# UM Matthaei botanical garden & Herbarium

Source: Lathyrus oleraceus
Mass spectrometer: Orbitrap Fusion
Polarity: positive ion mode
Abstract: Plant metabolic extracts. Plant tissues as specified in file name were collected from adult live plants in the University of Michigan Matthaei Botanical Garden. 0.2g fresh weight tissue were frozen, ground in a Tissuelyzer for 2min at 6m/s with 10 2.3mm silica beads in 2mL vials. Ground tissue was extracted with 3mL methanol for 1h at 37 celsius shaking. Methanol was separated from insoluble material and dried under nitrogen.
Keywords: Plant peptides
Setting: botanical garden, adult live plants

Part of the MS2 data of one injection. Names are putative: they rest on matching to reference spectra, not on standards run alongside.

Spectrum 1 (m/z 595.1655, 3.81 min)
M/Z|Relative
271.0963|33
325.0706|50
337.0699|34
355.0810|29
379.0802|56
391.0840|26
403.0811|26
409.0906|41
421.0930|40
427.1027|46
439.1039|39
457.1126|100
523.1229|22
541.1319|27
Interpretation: Tentative: Vicenin 2 (C27H30O15, [M+H]+), O=c1cc(-c2ccc(O)cc2)oc2c(C3OC(CO)C(O)C(O)C3O)c(O)c(C3OC(CO)C(O)C(O)C3O)c(O)c12, or a close isomer. Ambiguous: 5,7-dihydroxy-3-(4-hydroxyphenyl)-6,8-bis[3,4,5-trihydroxy-6-(hydroxymethyl)oxan-2-yl]chromen-4-one (O=c1c(-c2ccc(O)cc2)coc2c(C3OC(CO)C(O)C(O)C3O)c(O)c(C3OC(CO)C(O)C(O)C3O)c(O)c12) fits too. Class: Flavonoids.
Peak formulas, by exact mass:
325.0706 C18H13O6+
337.0699 C19H13O6+
355.0810 C19H15O7+
427.1027 C22H19O9+
457.1126 C23H21O10+
523.1229 C27H23O11+ loss of H8O4
541.1319 C27H25O12+ loss of 3 H2O

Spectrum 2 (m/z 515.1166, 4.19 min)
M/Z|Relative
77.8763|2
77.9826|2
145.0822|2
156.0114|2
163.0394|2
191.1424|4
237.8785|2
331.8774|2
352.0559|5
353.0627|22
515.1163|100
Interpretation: Composition C23H24NaO12+; not identified further.
Candidates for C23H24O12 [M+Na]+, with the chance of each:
COc1cc(-c2oc3cc(=O)cc(O)c-3cc2OC2OC(CO)C(O)C(O)C2O)cc(OC)c1O, p=0.22
COc1cc(OC)cc(-c2oc3cc(OC4OC(CO)C(O)C(O)C4O)cc(O)c3c(=O)c2O)c1, p=0.06
COc1ccc(-c2oc3cc(OC4OC(CO)C(O)C(O)C4O)cc(O)c3c(=O)c2O)cc1OC, p=0.05
something else, p=0.67
Peak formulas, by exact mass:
163.0394 C9H7O3+
191.1424 C13H19O+
352.0559 C17H13NaO7+•
353.0627 C17H14NaO7+
515.1163 precursor

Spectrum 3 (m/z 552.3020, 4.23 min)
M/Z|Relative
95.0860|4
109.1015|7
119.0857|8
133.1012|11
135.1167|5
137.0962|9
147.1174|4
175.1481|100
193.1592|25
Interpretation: C25H46NO12+; most likely C25H42O12 as [M+NH4]+. No structure assigned. Class: Prenol lipids.
Candidates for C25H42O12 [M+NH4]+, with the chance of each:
CC1=C(C=CC(C)OC2OC(CO)C(O)C(O)C2O)C(C)(C)CC(OC2OC(CO)C(O)C(O)C2O)C1, p=0.23
3-hydroxy-beta-ionol 3-[glucosyl-(1->6)-glucoside], CC1=C(C=CC(C)O)C(C)(C)CC(OC2OC(COC3OC(CO)C(O)C(O)C3O)C(O)C(O)C2O)C1, p=0.06
something else, p=0.71
Peak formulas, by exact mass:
95.0860 C7H11+
109.1015 C8H13+
119.0857 C9H11+
133.1012 C10H13+
135.1167 C10H15+
137.0962 C9H13O+
147.1174 C11H15+
175.1481 C13H19+
193.1592 C13H21O+

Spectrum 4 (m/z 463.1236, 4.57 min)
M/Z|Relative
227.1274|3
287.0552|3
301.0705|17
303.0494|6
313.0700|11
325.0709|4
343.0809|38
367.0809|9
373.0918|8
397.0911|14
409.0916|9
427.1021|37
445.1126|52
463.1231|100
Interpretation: Composition C22H23O11+; not identified further. Class: Flavonoids.
Peak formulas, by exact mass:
287.0552 C15H11O6+
301.0705 C16H13O6+
303.0494 C15H11O7+
313.0700 C17H13O6+
325.0709 C18H13O6+
343.0809 C18H15O7+
367.0809 C20H15O7+ loss of C2H8O4
373.0918 C19H17O8+ loss of C3H6O3
397.0911 C21H17O8+ loss of CH6O3
409.0916 C22H17O8+ loss of 3 H2O
427.1021 C22H19O9+ loss of 2 H2O
445.1126 C22H21O10+ loss of H2O
463.1231 precursor

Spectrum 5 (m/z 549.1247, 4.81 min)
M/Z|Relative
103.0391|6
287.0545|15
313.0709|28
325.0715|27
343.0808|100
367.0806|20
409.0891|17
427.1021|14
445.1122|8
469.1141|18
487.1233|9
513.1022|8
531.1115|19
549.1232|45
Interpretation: C25H25O14+; most likely C25H24O14 as [M+H]+. No structure assigned. Class: Flavonoids.
Peak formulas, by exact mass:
103.0391 C4H7O3+
287.0545 C15H11O6+
313.0709 C17H13O6+
325.0715 C18H13O6+
343.0808 C18H15O7+
367.0806 C20H15O7+
427.1021 C22H19O9+
445.1122 C22H21O10+
469.1141 C24H21O10+ loss of CH4O4
487.1233 C24H23O11+ loss of CH2O3
513.1022 C25H21O12+ loss of 2 H2O
531.1115 C25H23O13+ loss of H2O
549.1232 precursor

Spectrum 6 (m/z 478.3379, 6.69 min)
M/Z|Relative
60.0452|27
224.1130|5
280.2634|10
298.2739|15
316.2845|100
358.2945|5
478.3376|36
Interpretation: Composition C24H48NO8+; not identified further. Class: Sphingolipids.
Peak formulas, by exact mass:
60.0452 C2H6NO+
224.1130 C8H18NO6+
280.2634 C18H34NO+
298.2739 C18H36NO2+
316.2845 C18H38NO3+
358.2945 C20H40NO4+
478.3376 precursor

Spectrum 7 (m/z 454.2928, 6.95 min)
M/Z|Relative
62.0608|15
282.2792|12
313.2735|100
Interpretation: LPE 16:0, C21H44NO7P, [M+H]+; lysophosphatidylethanolamine by its class-specific fragments.
Peak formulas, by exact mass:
62.0608 C2H8NO+
282.2792 C18H36NO+
313.2735 C19H37O3+

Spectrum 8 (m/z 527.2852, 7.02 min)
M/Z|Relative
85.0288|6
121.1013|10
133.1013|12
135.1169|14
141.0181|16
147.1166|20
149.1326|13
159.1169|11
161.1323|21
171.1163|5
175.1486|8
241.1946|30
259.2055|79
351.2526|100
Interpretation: Composition C27H43O10+; not identified further.
Peak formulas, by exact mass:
85.0288 C4H5O2+
121.1013 C9H13+
133.1013 C10H13+
135.1169 C10H15+
141.0181 C6H5O4+
147.1166 C11H15+
149.1326 C11H17+
159.1169 C12H15+
161.1323 C12H17+
171.1163 C13H15+
175.1486 C13H19+
241.1946 C18H25+
259.2055 C18H27O+
351.2526 C21H35O4+

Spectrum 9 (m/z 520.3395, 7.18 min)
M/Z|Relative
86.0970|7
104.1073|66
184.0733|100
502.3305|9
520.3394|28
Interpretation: LPC 18:2, C26H50NO7P, [M+H]+; lysophosphatidylcholine by its class-specific fragments.
Peak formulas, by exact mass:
86.0970 C5H12N+
104.1073 C5H14NO+
184.0733 C5H15NO4P+
502.3305 C26H49NO6P+ loss of H2O
520.3394 precursor

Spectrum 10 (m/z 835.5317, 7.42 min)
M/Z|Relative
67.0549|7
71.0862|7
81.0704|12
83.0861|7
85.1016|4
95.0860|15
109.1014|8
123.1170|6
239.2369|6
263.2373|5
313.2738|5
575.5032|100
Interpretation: C43H80O13P+; most likely C43H79O13P as [M+H]+. No structure assigned.
Peak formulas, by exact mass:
67.0549 C5H7+
71.0862 C5H11+
81.0704 C6H9+
83.0861 C6H11+
85.1016 C6H13+
95.0860 C7H11+
109.1014 C8H13+
123.1170 C9H15+
239.2369 C16H31O+
263.2373 C18H31O+
313.2738 C19H37O3+
575.5032 C37H67O4+

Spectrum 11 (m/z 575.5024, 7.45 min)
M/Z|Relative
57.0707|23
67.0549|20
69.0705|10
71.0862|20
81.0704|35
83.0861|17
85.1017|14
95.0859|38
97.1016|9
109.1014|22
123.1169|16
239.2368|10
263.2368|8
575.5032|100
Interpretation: Composition C37H67O4+; not identified further. Class: Glycerolipids.
Peak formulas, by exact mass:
57.0707 C4H9+
67.0549 C5H7+
69.0705 C5H9+
71.0862 C5H11+
81.0704 C6H9+
83.0861 C6H11+
85.1017 C6H13+
95.0859 C7H11+
97.1016 C7H13+
109.1014 C8H13+
123.1169 C9H15+
239.2368 C16H31O+
263.2368 C18H31O+
575.5032 precursor

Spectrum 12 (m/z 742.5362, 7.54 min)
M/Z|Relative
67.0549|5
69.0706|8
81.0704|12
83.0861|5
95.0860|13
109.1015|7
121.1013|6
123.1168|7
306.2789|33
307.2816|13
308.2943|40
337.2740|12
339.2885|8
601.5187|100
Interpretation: PE 36:3, C41H76NO8P, [M+H]+; phosphatidylethanolamine by its class-specific fragments. Only the total of carbons and double bonds is known.
Peak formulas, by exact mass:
67.0549 C5H7+
69.0706 C5H9+
81.0704 C6H9+
83.0861 C6H11+
95.0860 C7H11+
109.1015 C8H13+
121.1013 C9H13+
123.1168 C9H15+
306.2789 C20H36NO+
308.2943 C20H38NO+
337.2740 C21H37O3+
339.2885 C21H39O3+
601.5187 C39H69O4+

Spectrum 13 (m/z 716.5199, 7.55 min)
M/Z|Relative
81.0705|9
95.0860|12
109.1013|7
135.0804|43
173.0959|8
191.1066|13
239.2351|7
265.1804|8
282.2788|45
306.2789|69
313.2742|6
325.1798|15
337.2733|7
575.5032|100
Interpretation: Fragments are those of a phosphatidylethanolamine. Mass fits PE 34:2, C39H74NO8P, as [M+H]+.
Peak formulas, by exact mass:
81.0705 C6H9+
95.0860 C7H11+
109.1013 C8H13+
135.0804 C9H11O+
173.0959 C12H13O+
191.1066 C12H15O2+
265.1804 C16H25O3+
282.2788 C18H36NO+
306.2789 C20H36NO+
313.2742 C19H37O3+
325.1798 C21H25O3+
337.2733 C21H37O3+
575.5032 C37H67O4+

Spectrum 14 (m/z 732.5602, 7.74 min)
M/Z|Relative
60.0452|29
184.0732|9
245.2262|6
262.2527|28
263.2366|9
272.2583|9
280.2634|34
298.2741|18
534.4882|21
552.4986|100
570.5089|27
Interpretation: C40H78NO10+; most likely C40H77NO10 as [M+H]+. No structure assigned. Class: Sphingolipids.
Peak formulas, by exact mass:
60.0452 C2H6NO+
245.2262 C18H29+
262.2527 C18H32N+
263.2366 C18H31O+
272.2583 C16H34NO2+
280.2634 C18H34NO+
298.2741 C18H36NO2+
534.4882 C34H64NO3+
552.4986 C34H66NO4+
570.5089 C34H68NO5+

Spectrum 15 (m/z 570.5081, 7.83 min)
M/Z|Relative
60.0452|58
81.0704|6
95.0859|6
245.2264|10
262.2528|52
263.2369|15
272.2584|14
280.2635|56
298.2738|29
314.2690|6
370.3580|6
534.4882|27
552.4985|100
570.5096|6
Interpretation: Composition C34H68NO5+; not identified further.
Peak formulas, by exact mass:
60.0452 C2H6NO+
81.0704 C6H9+
95.0859 C7H11+
245.2264 C18H29+
262.2528 C18H32N+
263.2369 C18H31O+
272.2584 C16H34NO2+
280.2635 C18H34NO+
298.2738 C18H36NO2+
314.2690 C18H36NO3+
534.4882 C34H64NO3+ loss of 2 H2O
552.4985 C34H66NO4+ loss of H2O
570.5096 precursor

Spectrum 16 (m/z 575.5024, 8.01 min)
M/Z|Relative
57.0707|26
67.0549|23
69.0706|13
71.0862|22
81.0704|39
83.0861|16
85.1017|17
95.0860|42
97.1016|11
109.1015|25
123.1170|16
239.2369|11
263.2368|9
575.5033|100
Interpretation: C37H67O4+; most likely C37H68O5 as [M+H-H2O]+. No structure assigned.
Peak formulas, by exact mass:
57.0707 C4H9+
67.0549 C5H7+
69.0706 C5H9+
71.0862 C5H11+
81.0704 C6H9+
83.0861 C6H11+
85.1017 C6H13+
95.0860 C7H11+
97.1016 C7H13+
109.1015 C8H13+
123.1170 C9H15+
239.2369 C16H31O+
263.2368 C18H31O+
575.5033 precursor

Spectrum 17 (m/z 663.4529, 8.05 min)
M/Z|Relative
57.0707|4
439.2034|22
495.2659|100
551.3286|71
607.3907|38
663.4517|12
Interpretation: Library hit: Tris(2,4-di-tert-butylphenyl)phosphate; C42H63O4P; [M+H]+; CC(C)(C)c1ccc(OP(=O)(Oc2ccc(C(C)(C)C)cc2C(C)(C)C)Oc2ccc(C(C)(C)C)cc2C(C)(C)C)c(C(C)(C)C)c1.
Peak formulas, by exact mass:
439.2034 C26H32O4P+
495.2659 C30H40O4P+
551.3286 C34H48O4P+
607.3907 C38H56O4P+ loss of C4H8
663.4517 precursor

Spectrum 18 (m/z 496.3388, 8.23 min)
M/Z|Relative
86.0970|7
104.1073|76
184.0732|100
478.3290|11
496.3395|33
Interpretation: lysophosphatidylcholine; LPC 16:0; C24H50NO7P; [M+H]+.
Peak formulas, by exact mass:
86.0970 C5H12N+
104.1073 C5H14NO+
184.0732 C5H15NO4P+
478.3290 C24H49NO6P+ loss of H2O
496.3395 precursor

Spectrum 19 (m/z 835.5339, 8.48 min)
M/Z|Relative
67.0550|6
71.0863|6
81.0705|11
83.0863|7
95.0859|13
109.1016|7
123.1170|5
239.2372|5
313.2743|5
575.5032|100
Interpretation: C43H80O13P+; most likely C43H79O13P as [M+H]+. No structure assigned. Class: Glycerophospholipids.
Peak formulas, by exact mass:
67.0550 C5H7+
71.0863 C5H11+
81.0705 C6H9+
83.0863 C6H11+
95.0859 C7H11+
109.1016 C8H13+
123.1170 C9H15+
239.2372 C16H31O+
313.2743 C19H37O3+
575.5032 C37H67O4+
